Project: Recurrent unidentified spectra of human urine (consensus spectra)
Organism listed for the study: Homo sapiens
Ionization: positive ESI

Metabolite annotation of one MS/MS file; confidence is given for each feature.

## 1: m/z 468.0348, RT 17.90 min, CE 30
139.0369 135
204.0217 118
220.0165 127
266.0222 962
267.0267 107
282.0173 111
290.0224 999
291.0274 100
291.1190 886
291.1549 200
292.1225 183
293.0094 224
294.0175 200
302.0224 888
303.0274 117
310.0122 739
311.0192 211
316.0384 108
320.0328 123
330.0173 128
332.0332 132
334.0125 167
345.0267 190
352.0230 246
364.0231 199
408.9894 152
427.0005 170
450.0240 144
Precursor ion composition C15H13BrF2N9O2+; no structure assigned.
Peaks: 450.0240 = C15H11BrF2N9O+ loss of H2O; 330.0173 = C11H11BrF2N5+; 291.1190 = C10H13N9O2+•

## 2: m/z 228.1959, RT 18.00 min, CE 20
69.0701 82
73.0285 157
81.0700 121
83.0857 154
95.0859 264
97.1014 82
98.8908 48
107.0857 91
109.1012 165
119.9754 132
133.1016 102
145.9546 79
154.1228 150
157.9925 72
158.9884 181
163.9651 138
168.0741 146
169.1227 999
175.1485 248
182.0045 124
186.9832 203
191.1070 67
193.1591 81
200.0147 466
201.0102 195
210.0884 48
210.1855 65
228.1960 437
The ion is C13H26NO2+. (p = 0.95).
Peaks: 228.1960 = precursor; 210.1855 = C13H24NO+ loss of H2O; 193.1591 = C13H21O+ loss of H2O + NH3; 175.1485 = C13H19+ loss of 2 H2O + NH3; 169.1227 = C10H17O2+ loss of C3H9N; 154.1228 = C9H16NO+ loss of C4H10O; 133.1016 = C10H13+ loss of C3H13NO2; 109.1012 = C8H13+; 107.0857 = C8H11+; 97.1014 = C7H13+; 95.0859 = C7H11+; 83.0857 = C6H11+; 81.0700 = C6H9+; 73.0285 = C3H5O2+; 69.0701 = C5H9+

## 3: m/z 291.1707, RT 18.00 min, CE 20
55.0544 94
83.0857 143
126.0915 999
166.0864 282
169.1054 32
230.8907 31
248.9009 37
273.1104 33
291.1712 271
Ion formula probably C16H23N2O3+. (p = 0.68).
Peaks: 291.1712 = precursor; 166.0864 = C9H12NO2+; 126.0915 = C7H12NO+; 83.0857 = C6H11+; 55.0544 = C4H7+

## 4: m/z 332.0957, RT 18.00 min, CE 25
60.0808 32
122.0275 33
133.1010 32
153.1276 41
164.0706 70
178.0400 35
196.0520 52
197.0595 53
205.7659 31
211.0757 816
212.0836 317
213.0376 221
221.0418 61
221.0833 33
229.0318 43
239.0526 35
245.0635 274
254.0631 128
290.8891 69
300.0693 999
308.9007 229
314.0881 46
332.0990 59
Best formula C17H17NO4S as [M+H]+; not identified further.
Peaks: 332.0990 = precursor; 300.0693 = C16H14NO3S+ loss of CH4O; 254.0631 = C15H12NOS+ loss of C2H6O3; 245.0635 = C14H13O2S+ loss of C3H5NO2; 229.0318 = C13H9O2S+; 221.0418 = C15H9S+; 213.0376 = C13H9OS+; 212.0836 = C14H12O2+•; 211.0757 = C14H11O2+; 197.0595 = C13H9O2+; 164.0706 = C9H10NO2+

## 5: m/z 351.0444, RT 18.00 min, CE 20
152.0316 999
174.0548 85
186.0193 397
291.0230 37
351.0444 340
Ion C13H16N2NaO4S2+, likely [M+Na]+ of C13H16N2O4S2; structure open. Class: Carboxylic acids and derivatives. This ion alone may not settle the call. (p = 0.91).
Peaks: 351.0444 = precursor; 174.0548 = C10H8NO2+; 152.0316 = C5H7NNaO3+

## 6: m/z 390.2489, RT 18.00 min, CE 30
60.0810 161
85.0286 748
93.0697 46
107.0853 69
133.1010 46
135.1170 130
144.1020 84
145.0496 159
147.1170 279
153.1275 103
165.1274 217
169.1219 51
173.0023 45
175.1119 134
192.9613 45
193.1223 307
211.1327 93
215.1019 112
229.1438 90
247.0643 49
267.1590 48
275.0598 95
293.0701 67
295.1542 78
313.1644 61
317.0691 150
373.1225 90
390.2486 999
Ion C19H36NO7+, likely [M+H]+ of C19H35NO7; structure open. (p = 0.92).
Peaks: 390.2486 = precursor; 313.1644 = C16H25O6+ loss of C3H11NO; 295.1542 = C16H23O5+ loss of C3H13NO2; 229.1438 = C12H21O4+; 211.1327 = C12H19O3+; 193.1223 = C12H17O2+; 175.1119 = C12H15O+; 169.1219 = C10H17O2+; 165.1274 = C11H17O+; 153.1275 = C10H17O+; 147.1170 = C11H15+; 145.0496 = C6H9O4+; 144.1020 = C7H14NO2+; 135.1170 = C10H15+; 133.1010 = C10H13+; 107.0853 = C8H11+; 93.0697 = C7H9+; 85.0286 = C4H5O2+; 60.0810 = C3H10N+

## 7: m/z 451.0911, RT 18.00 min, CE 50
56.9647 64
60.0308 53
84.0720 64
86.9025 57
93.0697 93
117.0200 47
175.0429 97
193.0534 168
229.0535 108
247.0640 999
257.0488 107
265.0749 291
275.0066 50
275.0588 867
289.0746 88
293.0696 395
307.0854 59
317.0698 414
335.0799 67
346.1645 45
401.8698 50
The ion is best explained as C17H23O12S+.
Peaks: 335.0799 = C13H19O8S+; 317.0698 = C13H17O7S+; 307.0854 = C12H19O7S+; 293.0696 = C11H17O7S+; 289.0746 = C12H17O6S+; 275.0588 = C11H15O6S+; 275.0066 = C6H11O10S+; 265.0749 = C10H17O6S+; 257.0488 = C11H13O5S+; 247.0640 = C10H15O5S+; 229.0535 = C10H13O4S+; 193.0534 = C7H13O4S+; 175.0429 = C7H11O3S+; 93.0697 = C7H9+

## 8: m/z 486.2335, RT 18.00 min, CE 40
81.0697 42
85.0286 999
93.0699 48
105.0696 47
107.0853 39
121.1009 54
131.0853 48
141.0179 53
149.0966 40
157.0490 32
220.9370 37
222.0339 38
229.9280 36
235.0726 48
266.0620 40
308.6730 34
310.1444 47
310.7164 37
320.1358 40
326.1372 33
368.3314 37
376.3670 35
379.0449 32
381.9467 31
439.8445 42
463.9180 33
The ion is C23H36NO10+. (p = 0.92).
Peaks: 149.0966 = C10H13O+; 141.0179 = C6H5O4+; 131.0853 = C10H11+; 121.1009 = C9H13+; 105.0696 = C8H9+; 93.0699 = C7H9+; 85.0286 = C4H5O2+; 81.0697 = C6H9+

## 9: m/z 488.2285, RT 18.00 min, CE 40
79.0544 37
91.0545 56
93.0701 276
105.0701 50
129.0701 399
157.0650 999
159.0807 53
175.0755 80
The ion is C26H34NO8+. Class: Organooxygen compounds. (p = 0.93).
Peaks: 175.0755 = C11H11O2+; 159.0807 = C11H11O+; 157.0650 = C11H9O+; 129.0701 = C10H9+; 105.0701 = C8H9+; 93.0701 = C7H9+; 91.0545 = C7H7+

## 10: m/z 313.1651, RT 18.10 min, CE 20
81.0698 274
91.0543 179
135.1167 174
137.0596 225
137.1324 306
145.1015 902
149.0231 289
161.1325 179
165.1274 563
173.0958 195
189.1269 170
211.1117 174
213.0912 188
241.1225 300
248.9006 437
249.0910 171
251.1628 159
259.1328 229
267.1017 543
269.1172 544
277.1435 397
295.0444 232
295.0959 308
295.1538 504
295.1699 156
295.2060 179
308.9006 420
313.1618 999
The ion is C16H25O6+. (p = 0.95).
Peaks: 313.1618 = precursor; 295.1538 = C16H23O5+ loss of H2O; 277.1435 = C16H21O4+ loss of 2 H2O; 259.1328 = C16H19O3+ loss of 3 H2O; 241.1225 = C16H17O2+ loss of H8O4; 213.0912 = C14H13O2+; 211.1117 = C15H15O+; 189.1269 = C13H17O+; 165.1274 = C11H17O+; 161.1325 = C12H17+; 149.0231 = C8H5O3+; 145.1015 = C11H13+; 137.1324 = C10H17+; 137.0596 = C8H9O2+; 135.1167 = C10H15+; 91.0543 = C7H7+; 81.0698 = C6H9+

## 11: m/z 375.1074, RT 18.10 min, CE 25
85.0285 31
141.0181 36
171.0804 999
Ion formula probably C19H19O8+. (p = 0.79).
Peaks: 171.0804 = C12H11O+

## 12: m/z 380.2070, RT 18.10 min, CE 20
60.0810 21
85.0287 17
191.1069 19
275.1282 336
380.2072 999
Ion formula probably C20H30NO6+. (p = 0.60).
Peaks: 380.2072 = precursor; 275.1282 = C16H19O4+; 191.1069 = C12H15O2+; 85.0287 = C4H5O2+; 60.0810 = C3H10N+

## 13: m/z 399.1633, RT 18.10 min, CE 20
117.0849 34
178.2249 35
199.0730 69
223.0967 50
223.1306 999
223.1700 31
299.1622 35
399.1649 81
Ion C17H28NaO9+, likely [M+Na]+ of C17H28O9; structure open. (p = 0.91).
Peaks: 399.1649 = precursor; 223.1306 = C11H20NaO3+; 223.0967 = C12H15O4+

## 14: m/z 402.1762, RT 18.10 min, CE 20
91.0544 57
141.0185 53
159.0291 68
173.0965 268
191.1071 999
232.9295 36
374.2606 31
Ion C18H28NO9+, likely [M+NH4]+ of C18H24O9; structure open. (p = 0.99).
Peaks: 191.1071 = C12H15O2+; 173.0965 = C12H13O+; 159.0291 = C6H7O5+; 141.0185 = C6H5O4+; 91.0544 = C7H7+

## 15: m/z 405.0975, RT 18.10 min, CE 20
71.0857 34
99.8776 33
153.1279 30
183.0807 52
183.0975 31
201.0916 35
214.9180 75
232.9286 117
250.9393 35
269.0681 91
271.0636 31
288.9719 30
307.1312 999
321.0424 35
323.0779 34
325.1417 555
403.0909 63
Ion C18H22NaO7S+, likely [M+Na]+ of C18H22O7S; structure open. (p = 0.90).
Peaks: 325.1417 = C18H22NaO4+ loss of SO3; 307.1312 = C18H20NaO3+ loss of H2O4S; 183.0807 = C13H11O+

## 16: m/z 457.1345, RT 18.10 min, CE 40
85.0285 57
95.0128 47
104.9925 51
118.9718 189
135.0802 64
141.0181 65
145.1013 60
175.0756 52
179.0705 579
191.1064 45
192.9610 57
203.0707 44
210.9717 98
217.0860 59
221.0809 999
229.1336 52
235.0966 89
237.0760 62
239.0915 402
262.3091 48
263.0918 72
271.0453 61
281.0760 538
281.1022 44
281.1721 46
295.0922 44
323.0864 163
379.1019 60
The ion is C20H25O12+. Class: Organooxygen compounds. (p = 0.96).
Peaks: 379.1019 = C18H19O9+ loss of C2H6O3; 281.1022 = C14H17O6+; 271.0453 = C11H11O8+; 263.0918 = C14H15O5+; 239.0915 = C12H15O5+; 237.0760 = C12H13O5+; 235.0966 = C13H15O4+; 221.0809 = C12H13O4+; 217.0860 = C13H13O3+; 210.9717 = C4H3O10+; 203.0707 = C12H11O3+; 192.9610 = C4HO9+; 191.1064 = C12H15O2+; 179.0705 = C10H11O3+; 175.0756 = C11H11O2+; 145.1013 = C11H13+; 141.0181 = C6H5O4+; 135.0802 = C9H11O+; 95.0128 = C5H3O2+; 85.0285 = C4H5O2+

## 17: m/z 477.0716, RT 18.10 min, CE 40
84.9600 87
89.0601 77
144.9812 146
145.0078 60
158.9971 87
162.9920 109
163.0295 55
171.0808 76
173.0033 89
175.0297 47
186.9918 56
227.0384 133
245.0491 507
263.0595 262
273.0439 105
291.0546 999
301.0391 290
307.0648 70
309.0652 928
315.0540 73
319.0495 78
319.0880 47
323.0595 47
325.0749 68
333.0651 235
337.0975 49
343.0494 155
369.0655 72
Level 4: C18H23O11P2+.
Peaks: 369.0655 = C16H19O6P2+; 343.0494 = C14H17O6P2+; 333.0651 = C13H19O6P2+; 325.0749 = C15H19O4P2+; 323.0595 = C15H17O4P2+; 319.0495 = C12H17O6P2+; 309.0652 = C11H19O6P2+; 307.0648 = C15H17O3P2+; 301.0391 = C12H15O5P2+; 291.0546 = C11H17O5P2+; 273.0439 = C11H15O4P2+; 263.0595 = C10H17O4P2+; 245.0491 = C10H15O3P2+; 186.9918 = C3H9O5P2+; 171.0808 = C12H11O+; 163.0295 = C2H13O4P2+; 162.9920 = CH9O5P2+; 158.9971 = C2H9O4P2+; 144.9812 = CH7O4P2+; 89.0601 = C4H9O2+

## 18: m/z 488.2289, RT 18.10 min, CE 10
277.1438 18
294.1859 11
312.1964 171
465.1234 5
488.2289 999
The ion is C26H34NO8+. (p = 0.93).
Peaks: 488.2289 = precursor; 312.1964 = C20H26NO2+; 294.1859 = C20H24NO+; 277.1438 = C16H21O4+

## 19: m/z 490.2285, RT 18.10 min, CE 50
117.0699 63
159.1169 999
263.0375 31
Ion C22H36NO11+, likely [M+NH4]+ of C22H32O11; structure open. (p = 0.96).
Peaks: 159.1169 = C12H15+; 117.0699 = C9H9+

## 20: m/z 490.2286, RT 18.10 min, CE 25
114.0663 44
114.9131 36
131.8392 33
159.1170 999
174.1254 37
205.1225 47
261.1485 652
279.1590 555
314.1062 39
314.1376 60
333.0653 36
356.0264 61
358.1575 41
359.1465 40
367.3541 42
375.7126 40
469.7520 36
Ion C22H36NO11+, likely [M+NH4]+ of C22H32O11; structure open. Class: Organooxygen compounds. (p = 0.98).
Peaks: 279.1590 = C16H23O4+; 261.1485 = C16H21O3+; 205.1225 = C13H17O2+; 159.1170 = C12H15+

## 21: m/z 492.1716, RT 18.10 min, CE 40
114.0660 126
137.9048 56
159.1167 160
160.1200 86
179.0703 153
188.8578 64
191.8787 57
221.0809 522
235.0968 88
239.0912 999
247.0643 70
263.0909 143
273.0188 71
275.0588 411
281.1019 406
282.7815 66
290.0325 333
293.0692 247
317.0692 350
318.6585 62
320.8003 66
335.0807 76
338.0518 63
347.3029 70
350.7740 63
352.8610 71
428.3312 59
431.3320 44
Ion C20H30NO13+, likely [M+NH4]+ of C20H26O13; structure open. (p = 0.94).
Peaks: 281.1019 = C14H17O6+; 263.0909 = C14H15O5+; 239.0912 = C12H15O5+; 235.0968 = C13H15O4+; 221.0809 = C12H13O4+; 179.0703 = C10H11O3+; 159.1167 = C12H15+

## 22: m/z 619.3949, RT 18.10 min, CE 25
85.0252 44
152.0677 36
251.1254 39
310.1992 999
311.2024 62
The ion is C34H55N2O8+. Class: Fatty Acyls. (p = 0.99)
